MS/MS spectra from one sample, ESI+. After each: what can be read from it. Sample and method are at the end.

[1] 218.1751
VS >50%: m/z 218.1754 [C11H24NO3+ precursor]
S 20-50%: m/z 90.0555 [C3H8NO2+]; 140.1434 [C9H18N+ (C2H6O3 lost)]; 200.1644 [C11H22NO2+ (H2O lost)]
M 5-20%: m/z 84.0449 [C4H6NO+]; 102.0554 [C4H8NO2+]; 111.1172 [C8H15+]; 137.0598; 158.1539 [C9H20NO+ (C2H4O2 lost)]
W <5%: m/z 99.0446 [C5H7O2+]; 112.0759 [C6H10NO+]; 124.0762; 127.1119 [C8H15O+ (C3H9NO2 lost)]; 138.0552; 154.0862; 156.1021 [C8H14NO2+ (C3H10O lost)]; 168.0658; 172.0870; 173.0710; 183.0651; 200.1079; 203.0798
Result: Ion C11H24NO3+, likely [M+H]+ of C11H23NO3; structure open. Class: Carboxylic acids and derivatives. RT = 2.6 min

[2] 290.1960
VS >50%: m/z 230.1751 [C12H24NO3+ (C2H4O2 lost)]; 290.1964 [C14H28NO5+ precursor]
S 20-50%: m/z 102.0554 [C4H8NO2+]; 116.0709 [C5H10NO2+]; 162.0761 [C6H12NO4+]; 272.1862 [C14H26NO4+ (H2O lost)]
M 5-20%: m/z 84.0450 [C4H6NO+]; 109.1015 [C8H13+]; 127.1119 [C8H15O+]; 170.1539 [C10H20NO+]; 174.0762 [C7H12NO4+]; 212.1646 [C12H22NO2+ (C2H6O3 lost)]
W <5%: m/z 104.0710; 111.1172 [C8H15+]; 127.0389; 209.0811; 227.0921; 237.0751; 237.1113; 255.0866; 272.1316; 273.0952
Result: Ion C14H28NO5+, likely [M+H]+ of C14H27NO5; structure open. RT = 2.7 min

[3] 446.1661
VS >50%: m/z 347.1130 [C18H19O7+ (CH9NO4 lost)]; 365.1234 [C18H21O8+ (CH7NO3 lost)]; 393.1185 [C19H21O9+ (2 H2O + NH3 lost)]; 411.1328
S 20-50%: m/z 259.0972; 273.1127 [C16H17O4+]; 277.1073 [C15H17O5+]; 287.0920 [C16H15O5+]; 301.1076 [C17H17O5+]; 303.1233 [C17H19O5+]; 305.1024 [C16H17O6+]; 319.0817 [C16H15O7+]; 319.1182 [C17H19O6+]; 329.1023 [C18H17O6+]; 347.0753; 351.1075 [C17H19O8+ (C2H9NO3 lost)]; 365.0860; 375.1073; 383.1360 [C18H23O9+ (CH5NO2 lost)]; 393.0789; 411.0891; 429.1416 [C19H25O11+ (NH3 lost)]
Result: Ion C19H28NO11+, likely [M+NH4]+ of C19H24O11; structure open. RT = 2.9 min

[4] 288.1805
VS >50%: m/z 127.1120 [C8H15O+]
M 5-20%: m/z 162.0763 [C6H12NO4+]; 228.1596 [C12H22NO3+ (C2H4O2 lost)]; 235.0969; 253.1073; 271.1169; 288.1838 [C14H26NO5+ precursor]
W <5%: m/z 85.0654; 102.0555; 135.0808; 143.1075; 161.0961; 174.0761; 179.1057; 189.0910; 207.0659; 207.1009; 225.0759; 225.1118; 253.0711; 270.0955; 271.0814
Result: Composition C14H26NO5+; not identified further. Class: Carboxylic acids and derivatives. RT = 3.0 min

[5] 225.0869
VS >50%: m/z 225.0871 [C10H13N2O4+ precursor]
S 20-50%: m/z 161.0709 [C9H9N2O+ (CH2O2 + H2O lost)]; 207.0766 [C10H11N2O3+ (H2O lost)]
M 5-20%: m/z 133.0761 [C8H9N2+ (C2H4O4 lost)]; 179.0817 [C9H11N2O2+ (CH2O2 lost)]; 180.0893 [C9H12N2O2+•]; 181.0758; 207.1123
W <5%: m/z 109.0650; 119.0859; 121.0763; 124.0762; 134.0841; 145.0759 [C9H9N2+ (CH4O4 lost)]; 147.0553 [C8H7N2O+ (C2H6O3 lost)]; 163.0868; 164.0707; 179.1176; 180.1026; 183.1131; 189.0661 [C10H9N2O2+ (2 H2O lost)]; 208.0959
Result: Ion C10H13N2O4+, likely [M+H]+ of C10H12N2O4; structure open. RT = 3.1 min.
Chance of each structure for C10H12N2O4 [M+H]+: 3-[5-(2-carboxyethyl)pyrazin-2-yl]propanoic acid, O=C(O)CCc1cnc(CCC(=O)O)cn1 0.23; something else 0.77

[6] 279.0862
VS >50%: m/z 111.0444 [C6H7O2+]; 219.0653 [C12H11O4+ (C2H4O2 lost)]; 279.0871 [C14H15O6+ precursor]
S 20-50%: m/z 191.0702 [C11H11O3+ (C3H4O3 lost)]; 221.0445 [C11H9O5+ (C3H6O lost)]; 261.0765 [C14H13O5+ (H2O lost)]; 261.1237
M 5-20%: m/z 147.0916; 149.0599 [C9H9O2+]; 163.0754 [C10H11O2+]; 193.0496 [C10H9O4+ (C4H6O2 lost)]; 195.0652 [C10H11O4+ (C4H4O2 lost)]; 233.0791; 233.1313; 234.1121; 247.1076; 262.1070
W <5%: m/z 124.0760; 139.0755 [C8H11O2+]; 151.0394 [C8H7O3+]; 216.1020; 235.1442
Result: Composition C14H15O6+; not identified further. RT = 3.1 min

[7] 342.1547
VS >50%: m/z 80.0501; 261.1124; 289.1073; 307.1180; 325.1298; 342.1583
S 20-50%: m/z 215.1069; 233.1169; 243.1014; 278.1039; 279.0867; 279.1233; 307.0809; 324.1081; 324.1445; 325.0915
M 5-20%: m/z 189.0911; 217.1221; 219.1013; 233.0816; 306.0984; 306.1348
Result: Not annotated. RT = 3.5 min

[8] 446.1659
VS >50%: m/z 89.0603 [C4H9O2+]; 103.0395 [C4H7O3+]; 133.0861 [C6H13O3+]
S 20-50%: m/z 87.0446 [C4H7O2+]; 319.1177 [C17H19O6+]; 347.1127 [C18H19O7+ (CH9NO4 lost)]; 365.1237 [C18H21O8+ (CH7NO3 lost)]; 375.1448; 383.1322; 393.1172; 393.1564; 411.1241
M 5-20%: m/z 259.0959; 301.1073 [C17H17O5+]; 305.1022 [C16H17O6+]; 329.1017; 329.1393; 337.1283 [C17H21O7+]; 347.1494; 375.1070; 411.1687; 429.1346
Result: Ion C19H28NO11+, likely [M+NH4]+ of C19H24O11; structure open. RT = 3.8 min

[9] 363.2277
VS >50%: m/z 363.2287 [C20H31N2O4+ precursor]
S 20-50%: m/z 105.0703 [C8H9+]; 319.2017 [C18H27N2O3+ (C2H4O lost)]
M 5-20%: m/z 118.0502 [C4H8NO3+]; 119.0858 [C9H11+]; 229.1588 [C16H21O+]; 345.1387; 345.2162
W <5%: m/z 95.0861 [C7H11+]; 109.1016 [C8H13+]; 121.0650 [C8H9O+]; 131.0858 [C10H11+]; 145.1012; 169.1013 [C13H13+]; 211.1122; 211.1480 [C16H19+]; 245.1531; 253.1228 [C17H17O2+]; 271.1336 [C17H19O3+ (C3H12N2O lost)]; 299.1291; 317.1415; 327.1248
Result: Composition C20H31N2O4+; not identified further. RT = 4.2 min

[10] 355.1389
VS >50%: m/z 203.1066 [C13H15O2+]; 231.1013; 245.1171 [C15H17O3+]; 273.1126 [C16H17O4+ (CH6O4 lost)]; 291.1230 [C16H19O5+ (CH2O2 + H2O lost)]; 319.1182 [C17H19O6+ (2 H2O lost)]; 337.1291 [C17H21O7+ (H2O lost)]; 338.1292
S 20-50%: m/z 109.0652 [C7H9O+]; 157.1012 [C12H13+]; 159.1169 [C12H15+]; 173.0962 [C12H13O+]; 187.1117 [C13H15O+]; 217.1223 [C14H17O2+]; 227.1071 [C15H15O2+]; 249.1114; 263.1277; 309.1315; 319.1546; 320.1182; 320.1546; 338.1640
Result: Ion C17H23O8+, likely [M+H]+ of C17H22O8; structure open. RT = 4.5 min

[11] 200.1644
VS >50%: m/z 102.0554 [C4H8NO2+ (C7H14 lost)]; 200.1644 [C11H22NO2+ precursor]
S 20-50%: m/z 84.0450 [C4H6NO+]
M 5-20%: m/z 90.0555 [C3H8NO2+]; 111.1171 [C8H15+ (C3H7NO2 lost)]; 140.1434 [C9H18N+ (C2H4O2 lost)]
W <5%: m/z 81.0705; 83.0861; 95.0859; 109.0653; 123.0804; 126.0914; 141.0909; 156.0887; 165.0910; 182.1178; 183.1017
Result: Composition C11H22NO2+; not identified further. RT = 4.6 min

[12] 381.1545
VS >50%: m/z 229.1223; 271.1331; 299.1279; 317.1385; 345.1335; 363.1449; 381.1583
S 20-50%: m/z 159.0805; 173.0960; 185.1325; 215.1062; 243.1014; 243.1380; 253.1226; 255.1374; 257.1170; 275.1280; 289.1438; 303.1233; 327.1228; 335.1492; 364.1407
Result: Unassigned. RT = 4.8 min

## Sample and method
Source given for the study: environmental samples
Mass spectrometer: Q Exactive
Study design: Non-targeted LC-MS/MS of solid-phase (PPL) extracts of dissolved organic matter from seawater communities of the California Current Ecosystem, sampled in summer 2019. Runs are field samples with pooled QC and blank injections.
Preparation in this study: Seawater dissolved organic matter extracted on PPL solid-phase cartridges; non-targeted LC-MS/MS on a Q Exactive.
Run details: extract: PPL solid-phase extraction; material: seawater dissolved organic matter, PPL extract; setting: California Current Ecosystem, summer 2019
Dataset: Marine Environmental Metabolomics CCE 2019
